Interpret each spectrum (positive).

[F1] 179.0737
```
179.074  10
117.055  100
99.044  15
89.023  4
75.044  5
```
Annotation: C7H14O3S, [M+H]+: C[S+](C)CCC(O)CC(=O)[O-] or an isomer (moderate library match). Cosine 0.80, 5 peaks. Observed at 0.6 min.
Assigned peaks: m/z 75.044 C3H7O2+; m/z 89.023 C3H5O3+ loss of C4H10S; m/z 99.044 C5H7O2+ loss of C2H8OS; m/z 117.055 C5H9O3+ loss of C2H6S; m/z 179.074 C7H15O3S+ (precursor)

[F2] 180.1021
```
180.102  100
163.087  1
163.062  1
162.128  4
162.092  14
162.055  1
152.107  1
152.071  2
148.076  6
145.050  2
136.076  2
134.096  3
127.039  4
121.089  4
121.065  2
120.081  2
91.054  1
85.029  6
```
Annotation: C10H14NO2+ fits the precursor and fragments; [M+H]+ of C10H13NO2. Structure not assigned. Observed at 0.7 min.
Assigned peaks: m/z 85.029 C4H5O2+ loss of C6H9N; m/z 91.054 C7H7+ loss of C3H7NO2; m/z 120.081 C8H10N+ loss of C2H4O2; m/z 121.065 C8H9O+ loss of C2H5NO; m/z 121.089 C8H11N+•; m/z 134.096 C9H12N+ loss of CH2O2; m/z 136.076 C8H10NO+ loss of C2H4O; m/z 148.076 C9H10NO+ loss of CH4O; m/z 152.071 C8H10NO2+ loss of C2H4; m/z 152.107 C9H14NO+ loss of CO; m/z 162.092 C10H12NO+ loss of H2O; m/z 180.102 C10H14NO2+ (precursor)

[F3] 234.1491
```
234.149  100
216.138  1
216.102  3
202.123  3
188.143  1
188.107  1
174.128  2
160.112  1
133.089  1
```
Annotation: The ion is C14H20NO2+. Confidence 1.00. Observed at 0.7 min.
Assigned peaks: m/z 160.112 C11H14N+ loss of C3H6O2; m/z 174.128 C12H16N+ loss of C2H4O2; m/z 188.107 C12H14NO+ loss of C2H6O; m/z 188.143 C13H18N+ loss of CH2O2; m/z 202.123 C13H16NO+ loss of CH4O; m/z 216.138 C14H18NO+ loss of H2O; m/z 234.149 C14H20NO2+ (precursor)

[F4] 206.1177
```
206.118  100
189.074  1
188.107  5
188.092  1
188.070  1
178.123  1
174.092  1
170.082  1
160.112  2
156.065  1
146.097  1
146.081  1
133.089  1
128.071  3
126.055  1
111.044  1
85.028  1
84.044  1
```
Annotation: The ion is C12H16NO2+. Confidence 0.92. Observed at 0.8 min.
Assigned peaks: m/z 84.044 C4H6NO+; m/z 85.028 C4H5O2+; m/z 111.044 C6H7O2+ loss of C6H9N; m/z 126.055 C6H8NO2+ loss of C6H8; m/z 128.071 C6H10NO2+ loss of C6H6; m/z 146.097 C10H12N+ loss of C2H4O2; m/z 160.112 C11H14N+ loss of CH2O2; m/z 174.092 C11H12NO+ loss of CH4O; m/z 178.123 C11H16NO+ loss of CO; m/z 188.107 C12H14NO+ loss of H2O; m/z 206.118 C12H16NO2+ (precursor)

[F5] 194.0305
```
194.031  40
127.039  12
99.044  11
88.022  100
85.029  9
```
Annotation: C6H12NO2S2+; most likely C6H11NO2S2 as [M+H]+. No structure assigned. Confidence 0.94. Observed at 0.9 min.
Candidates for C6H11NO2S2 [M+H]+, with the chance of each: 3-(dimethylcarbamothioylsulfanyl)propanoic acid, CN(C)C(=S)SCCC(=O)O 0.35; none of these 0.65
Assigned peaks: m/z 85.029 C4H5O2+; m/z 88.022 C3H6NS+; m/z 99.044 C5H7O2+ loss of CH5NS2; m/z 194.031 C6H12NO2S2+ (precursor)

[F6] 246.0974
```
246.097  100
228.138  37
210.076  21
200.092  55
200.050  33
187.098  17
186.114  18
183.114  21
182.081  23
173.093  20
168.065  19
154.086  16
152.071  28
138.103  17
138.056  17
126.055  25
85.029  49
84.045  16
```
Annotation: The ion is C10H16NO6+. Confidence 0.99. Observed at 0.9 min.
Assigned peaks: m/z 84.045 C4H6NO+; m/z 85.029 C4H5O2+; m/z 126.055 C6H8NO2+; m/z 138.056 C7H8NO2+; m/z 152.071 C8H10NO2+ loss of C2H6O4; m/z 154.086 C8H12NO2+ loss of C2H4O4; m/z 168.065 C8H10NO3+ loss of C2H6O3; m/z 182.081 C9H12NO3+ loss of CH2O2 + H2O; m/z 200.092 C9H14NO4+ loss of CH2O2; m/z 210.076 C10H12NO4+ loss of 2 H2O; m/z 246.097 C10H16NO6+ (precursor)

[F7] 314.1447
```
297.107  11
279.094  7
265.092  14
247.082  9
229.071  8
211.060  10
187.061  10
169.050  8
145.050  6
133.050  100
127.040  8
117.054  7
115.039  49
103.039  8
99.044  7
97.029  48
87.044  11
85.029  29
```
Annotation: C11H24NO9+; most likely C11H20O9 as [M+NH4]+. No structure assigned. Likely class: Organooxygen compounds. Confidence 0.96. Observed at 0.9 min.
Assigned peaks: m/z 85.029 C4H5O2+; m/z 87.044 C4H7O2+; m/z 97.029 C5H5O2+; m/z 99.044 C5H7O2+; m/z 103.039 C4H7O3+; m/z 115.039 C5H7O3+; m/z 117.054 C5H9O3+; m/z 127.040 C6H7O3+; m/z 133.050 C5H9O4+; m/z 145.050 C6H9O4+; m/z 169.050 C8H9O4+; m/z 187.061 C8H11O5+; m/z 211.060 C10H11O5+; m/z 229.071 C10H13O6+ loss of CH11NO3; m/z 247.082 C10H15O7+ loss of CH9NO2; m/z 265.092 C10H17O8+ loss of CH7NO

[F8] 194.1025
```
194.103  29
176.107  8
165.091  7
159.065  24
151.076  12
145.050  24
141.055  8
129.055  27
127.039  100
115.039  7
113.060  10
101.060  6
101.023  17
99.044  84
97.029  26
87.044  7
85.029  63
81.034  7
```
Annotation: C7H16NO5+; most likely C7H12O5 as [M+NH4]+. No structure assigned. Confidence 0.97. Observed at 0.9 min.
Assigned peaks: m/z 81.034 C5H5O+; m/z 85.029 C4H5O2+; m/z 87.044 C4H7O2+; m/z 97.029 C5H5O2+ loss of C2H11NO3; m/z 99.044 C5H7O2+ loss of C2H9NO3; m/z 101.023 C4H5O3+ loss of C3H11NO2; m/z 101.060 C5H9O2+ loss of C2H7NO3; m/z 113.060 C6H9O2+ loss of CH7NO3; m/z 115.039 C5H7O3+ loss of C2H9NO2; m/z 127.039 C6H7O3+ loss of CH9NO2; m/z 129.055 C6H9O3+ loss of CH7NO2; m/z 141.055 C7H9O3+ loss of 2 H2O + NH3; m/z 145.050 C6H9O4+ loss of CH7NO; m/z 159.065 C7H11O4+ loss of H2O + NH3; m/z 194.103 C7H16NO5+ (precursor)

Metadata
Source given for the study: Ocean Environmental Samples
Acquired on: Q Exactive
Method: Q Exactive LC-MS
Title: 220420 PlumesBlooms EnvMetabOrbi
